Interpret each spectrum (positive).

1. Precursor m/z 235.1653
ion 70.0655: 3 / ion 72.0811: 14 "C4H10N+" / ion 81.0336: 9 "C5H5O+" / ion 84.0809: 100 "C5H10N+" / ion 85.0842: 4 / ion 86.0965: 86 "C5H12N+" / ion 87.0998: 2 / ion 98.0601: 4 / ion 98.0965: 4 / ion 103.1230: 11 "C5H15N2+" / ion 129.1022: 8 "C6H13N2O+" / ion 130.0863: 5 "C6H12NO2+" / ion 147.1127: 3 / ion 158.1178: 4 / ion 164.1071: 29 "C10H14NO+ (loss of H9NO3)" / ion 181.1336: 9 "C10H17N2O+ (loss of 3 H2O)" / ion 182.1177: 28 "C10H16NO2+ (loss of 2 H2O + NH3)" / ion 199.1441: 21 "C10H19N2O2+ (loss of 2 H2O)" / ion 200.1283: 17 "C10H18NO3+ (loss of H2O + NH3)" / ion 217.1550: 14 "C10H21N2O3+ (loss of H2O)" / ion 218.1392: 6 "C10H20NO4+ (loss of NH3)" / ion 235.1655: 31 "C10H23N2O4+ (precursor)"
ID: Ion C10H23N2O4+, likely [M+H]+ of C10H22N2O4; structure open. Class: Organooxygen compounds. Confidence 0.97. Elutes at 0.2 min.
Candidates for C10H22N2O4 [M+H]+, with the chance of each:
- 1-(5-aminopentylamino)-3,4,5-trihydroxypentan-2-one, NCCCCCNCC(=O)C(O)C(O)CO: 0.39
- NCCCCCNCC1OC(O)C(O)C1O (in silico): 0.03
- something else: 0.58

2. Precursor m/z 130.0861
ion 60.0561: 8 / ion 70.0654: 15 "C4H8N+ (loss of C2H4O2)" / ion 72.0811: 25 "C4H10N+ (loss of C2H2O2)" / ion 84.0445: 6 "C4H6NO+ (loss of C2H6O)" / ion 84.0809: 100 "C5H10N+ (loss of CH2O2)" / ion 85.0842: 4 / ion 86.0965: 12 "C5H12N+ (loss of CO2)" / ion 113.1074: 5 / ion 114.1026: 7 / ion 130.0863: 40 "C6H12NO2+ (precursor)"
ID: Composition C6H12NO2+; not identified further. Class: Carboxylic acids and derivatives. May be an in-source fragment. Confidence 1.00. Elutes at 0.2 min.

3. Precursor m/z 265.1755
ion 80.9480: 7 / ion 81.0336: 6 "C5H5O+" / ion 84.0809: 100 "C5H10N+" / ion 86.0965: 88 "C5H12N+" / ion 98.0965: 10 "C6H12N+" / ion 103.1230: 19 "C5H15N2+" / ion 111.0441: 5 "C6H7O2+" / ion 112.8957: 25 / ion 115.1231: 4 / ion 122.0714: 3 / ion 164.1070: 17 "C10H14NO+" / ion 168.1021: 5 "C9H14NO2+ (loss of C2H11NO3)" / ion 181.1336: 31 "C10H17N2O+ (loss of CH8O4)" / ion 194.1176: 8 "C11H16NO2+ (loss of H9NO3)" / ion 196.8804: 4 / ion 207.0507: 5 / ion 211.1441: 3 / ion 212.1282: 51 "C11H18NO3+ (loss of 2 H2O + NH3)" / ion 229.1547: 34 "C11H21N2O3+ (loss of 2 H2O)" / ion 230.1386: 15 "C11H20NO4+ (loss of H2O + NH3)" / ion 247.1652: 27 "C11H23N2O4+ (loss of H2O)" / ion 265.1755: 62 "C11H25N2O5+ (precursor)"
ID: Ion C11H25N2O5+, likely [M+H]+ of C11H24N2O5; structure open. Class: Organooxygen compounds. Confidence 0.99. Elutes at 0.2 min.
Candidates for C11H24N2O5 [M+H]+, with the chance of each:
- NCCCCCNCC(=O)C(O)C(O)C(O)CO (in silico): 0.13
- NCCCCCNC(C=O)C(O)C(O)C(O)CO (in silico): 0.03
- something else: 0.84

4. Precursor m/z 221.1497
ion 70.0655: 9 "C4H8N+" / ion 72.0811: 100 "C4H10N+" / ion 74.0602: 3 / ion 84.0808: 5 "C5H10N+" / ion 86.0965: 5 "C5H12N+" / ion 87.9771: 4 / ion 104.1070: 23 "C5H14NO+" / ion 120.0036: 3 / ion 126.0914: 2 / ion 143.1174: 4 / ion 144.1024: 5 "C7H14NO2+ (loss of C2H7NO2)" / ion 159.0506: 4 / ion 164.0296: 6 / ion 168.1021: 18 "C9H14NO2+ (loss of 2 H2O + NH3)" / ion 177.0253: 2 / ion 177.0612: 14 / ion 178.0646: 3 / ion 185.1287: 11 "C9H17N2O2+ (loss of 2 H2O)" / ion 186.1126: 27 "C9H16NO3+ (loss of H2O + NH3)" / ion 203.1393: 9 "C9H19N2O3+ (loss of H2O)" / ion 204.1234: 18 "C9H18NO4+ (loss of NH3)" / ion 221.1499: 33 "C9H21N2O4+ (precursor)"
ID: Ion C9H21N2O4+, likely [M+H]+ of C9H20N2O4; structure open. Class: Organooxygen compounds. Confidence 0.96. Elutes at 0.3 min.
Candidates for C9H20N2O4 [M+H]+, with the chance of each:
- NCCCCNCC(=O)C(O)C(O)CO (in silico): 0.18
- 2-(4-aminobutylamino)oxane-3,4,5-triol, NCCCCNC1OCC(O)C(O)C1O: 0.07
- something else: 0.75

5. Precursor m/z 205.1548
ion 60.0448: 23 "C2H6NO+" / ion 70.0654: 5 "C4H8N+" / ion 72.0811: 100 "C4H10N+" / ion 84.0808: 8 "C5H10N+" / ion 85.0285: 18 "C4H5O2+" / ion 86.0965: 7 "C5H12N+" / ion 89.1073: 4 "C4H13N2+" / ion 98.0965: 11 "C6H12N+" / ion 114.0915: 3 / ion 118.0863: 18 "C5H12NO2+ (loss of C4H9NO)" / ion 126.0915: 7 "C7H12NO+ (loss of C2H9NO2)" / ion 129.1020: 3 / ion 143.1179: 4 / ion 144.1019: 8 "C7H14NO2+ (loss of C2H7NO)" / ion 145.0496: 3 / ion 157.1335: 3 / ion 159.1130: 15 "C7H15N2O2+ (loss of C2H6O)" / ion 169.1340: 3 / ion 170.1178: 5 "C9H16NO2+ (loss of H2O + NH3)" / ion 187.1441: 9 "C9H19N2O2+ (loss of H2O)" / ion 188.1282: 12 "C9H18NO3+ (loss of NH3)" / ion 205.1549: 19 "C9H21N2O3+ (precursor)"
ID: Composition C9H21N2O3+; not identified further. Confidence 0.99. Elutes at 0.3 min.

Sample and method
Organism: Homo sapiens
MS platform: Q Exactive
Preparation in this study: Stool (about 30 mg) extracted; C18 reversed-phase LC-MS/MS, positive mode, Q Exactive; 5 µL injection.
Sample metadata: method: C18 reversed-phase, positive mode, Q Exactive; clinical group: inflammatory bowel disease; material: feces
Study: SEED - Hyperbaric
